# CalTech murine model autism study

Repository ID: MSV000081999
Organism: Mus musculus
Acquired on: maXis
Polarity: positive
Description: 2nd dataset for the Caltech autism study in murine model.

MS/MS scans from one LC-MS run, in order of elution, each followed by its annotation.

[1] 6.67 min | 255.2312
83.085 (187) = C6H11+ (loss of C10H20O2)
95.085 (131) = C7H11+ (loss of C9H20O2)
97.100 (273) = C7H13+ (loss of C9H18O2)
99.082 (114)
107.084 (149) = C8H11+ (loss of C8H20O2)
111.081 (281) = C7H11O+ (loss of C9H20O)
113.131 (144)
115.073 (164)
123.114 (266)
125.096 (260) = C8H13O+ (loss of C8H18O)
125.128 (170)
129.089 (286)
149.130 (468)
153.128 (218)
163.149 (119)
167.145 (240)
205.022 (109)
219.209 (999) = C16H27+ (loss of 2 H2O)
220.216 (137)
237.221 (827) = C16H29O+ (loss of H2O)
238.223 (109)
255.231 (607) = precursor
What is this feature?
Ion formula C16H31O2+; adduct and structure open. May be an in-source fragment.

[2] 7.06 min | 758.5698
184.073 (999) = C5H15NO4P+
184.163 (23)
185.079 (63)
274.102 (21)
389.201 (22)
436.527 (23)
553.621 (23)
577.530 (28)
754.535 (21)
755.522 (29)
758.569 (327) = precursor
Annotation?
Level 3: PC 34:2 | C42H80NO8P | [M+H]+.

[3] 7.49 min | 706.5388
124.997 (37)
126.056 (27)
169.063 (34)
184.073 (999) = C5H15NO4P+
185.076 (121)
391.802 (20)
402.350 (22)
487.214 (24)
503.836 (20)
575.018 (21)
579.516 (21)
663.771 (24)
702.959 (21)
703.805 (21)
704.505 (21)
704.588 (27)
706.540 (186) = precursor
Identity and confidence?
Lipid: PC 30:0 (C38H76NO8P, [M+H]+).

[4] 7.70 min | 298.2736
81.069 (26)
83.086 (44) = C6H11+
85.102 (69) = C6H13+
91.978 (29)
95.085 (123) = C7H11+
97.103 (29)
99.117 (30)
101.062 (34)
103.076 (90) = C5H11O2+ (loss of C13H25N)
125.093 (29)
125.126 (36)
160.143 (26)
181.158 (27)
210.922 (29)
215.900 (26)
239.236 (368) = C16H31O+ (loss of C2H5NO)
240.239 (78)
242.046 (25)
257.246 (999) = C16H33O2+ (loss of C2H3N)
258.249 (166)
269.937 (39)
275.256 (399)
Which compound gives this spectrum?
Ion formula C18H36NO2+; adduct and structure open.

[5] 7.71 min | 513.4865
83.086 (72) = C6H11+
85.102 (87) = C6H13+
95.087 (50)
97.103 (23)
109.099 (40)
125.130 (36)
137.130 (39)
139.146 (22)
151.147 (57) = C11H19+
155.175 (25)
191.113 (24)
221.225 (39)
239.235 (999) = C16H31O+
240.242 (131)
241.247 (38)
257.247 (497) = C16H33O2+
274.979 (20)
275.256 (171) = C16H35O3+
511.285 (51)
What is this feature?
Ion formula C32H65O4+; adduct and structure open.

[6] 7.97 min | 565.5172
81.068 (56)
83.085 (56) = C6H11+
95.087 (58)
97.099 (53)
123.111 (48)
135.115 (106) = C10H15+
137.133 (69)
139.107 (70)
143.112 (45)
153.128 (83)
163.148 (106) = C12H19+
177.163 (57) = C13H21+
199.166 (49)
227.196 (60)
247.241 (232) = C18H31+
265.252 (999) = C18H33O+
266.254 (205)
283.262 (776) = C18H35O2+
284.264 (128)
529.496 (115) = C36H65O2+ (loss of 2 H2O)
530.504 (55)
547.506 (156) = C36H67O3+ (loss of H2O)
What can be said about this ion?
Ion formula C36H69O4+; adduct and structure open. Class: Fatty Acyls.

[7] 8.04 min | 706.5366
85.029 (25)
93.070 (25)
124.999 (44) = C2H6O4P+
184.073 (999) = C5H15NO4P+
185.079 (66)
192.102 (23)
212.139 (36)
298.919 (21)
367.390 (21)
649.034 (23)
665.209 (20)
704.500 (25)
706.538 (468) = precursor
Which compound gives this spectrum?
[M+H]+ of PC 30:0, C38H76NO8P (rule-based lipid annotation).

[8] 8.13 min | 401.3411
81.069 (48) = C6H9+
83.086 (52) = C6H11+
121.101 (43) = C9H13+
123.114 (37)
135.100 (38)
147.115 (40) = C11H15+
157.071 (48)
170.106 (65)
175.110 (132)
189.127 (51) = C13H17O+
192.187 (40)
224.048 (48)
237.110 (37)
267.181 (41)
271.210 (51)
275.209 (35)
313.290 (51) = C23H37+ (loss of C4H8O2)
365.323 (46)
378.293 (38)
383.329 (320) = C27H43O+ (loss of H2O)
384.338 (232) = C27H44O+•
401.341 (999) = precursor
Identity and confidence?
Ion formula C27H45O2+; adduct and structure open. Class: Steroids and steroid derivatives.
Ranked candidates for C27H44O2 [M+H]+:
alfacalcidol, C=C1C(=CC=C2CCCC3(C)C2CCC3C(C)CCCC(C)C)CC(O)CC1O (0.34)
cholesta-5,7-dien-3beta,25-diol, CC(CCCC(C)(C)O)C1CCC2C3=CC=C4CC(O)CCC4(C)C3CCC21C (0.08)
7-Dehydrocholesterol 5,6-oxide, CC(C)CCCC(C)C1CCC2C3=CC4OC45CC(O)CCC5(C)C3CCC21C (0.07)
cholesta-5,7-dien-3beta,24S-diol, CC(C)C(O)CCC(C)C1CCC2C3=CC=C4CC(O)CCC4(C)C3CCC21C (0.06)
C=C1CCC(O)CC1=CC=C1CC(O)CC2(C)C1CCC2C(C)CCCC(C)C (0.03)
other (0.42)

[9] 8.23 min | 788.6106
184.072 (999) = C5H15NO4P+
185.078 (82)
186.078 (20)
392.052 (20)
600.495 (27)
603.555 (23)
605.546 (63) = C39H73O4+ (loss of C5H14NO4P)
606.548 (28)
651.524 (21)
727.479 (21)
784.588 (94)
785.589 (109)
786.605 (25)
What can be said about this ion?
Fragments are those of a phosphatidylcholine. Mass fits PC 36:1, C44H86NO8P, as [M+H]+.

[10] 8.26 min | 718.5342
137.135 (176)
167.033 (92) = C8H7O4+
184.073 (598) = C5H15NO4P+
185.068 (86)
197.044 (86) = C9H9O5+
264.269 (197) = C18H34N+
274.090 (284)
308.298 (77)
313.276 (111) = C22H35N+•
365.152 (89)
467.301 (102)
520.511 (111)
547.757 (96)
550.916 (102)
577.431 (130)
577.519 (999) = C37H69O4+ (loss of C2H8NO4P)
578.521 (293)
579.524 (244)
640.759 (83)
715.456 (83)
716.559 (102)
718.532 (290) = precursor
Identity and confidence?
Ion formula C39H77NO8P+; adduct and structure open. Class: Glycerophospholipids.

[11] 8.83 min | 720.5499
111.077 (27)
116.945 (48)
121.097 (23)
155.033 (25)
184.072 (999) = C5H15NO4P+
239.235 (38)
265.266 (45)
267.266 (25)
274.097 (119)
284.292 (34)
292.099 (82)
308.294 (31)
520.545 (27)
521.509 (23)
558.774 (23)
572.322 (36)
577.523 (253)
578.519 (125)
640.641 (28)
665.570 (30)
718.536 (169)
720.556 (276) = precursor
Identity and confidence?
Fragments are those of a phosphatidylcholine. Mass fits PC 31:0, C39H78NO8P, as [M+H]+.

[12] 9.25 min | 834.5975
121.101 (27)
125.002 (58)
133.102 (59) = C10H13+
161.132 (35)
173.131 (34)
184.072 (999) = C5H15NO4P+
265.272 (31)
267.264 (31)
283.999 (35)
360.283 (31)
516.117 (28)
649.523 (69)
651.533 (133)
652.539 (110)
653.557 (29)
653.598 (30)
654.534 (29)
702.802 (30)
814.545 (26)
832.508 (36)
832.647 (25)
834.599 (783) = precursor
What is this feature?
[M+H]+ of PC 40:6, C48H84NO8P (rule-based lipid annotation).
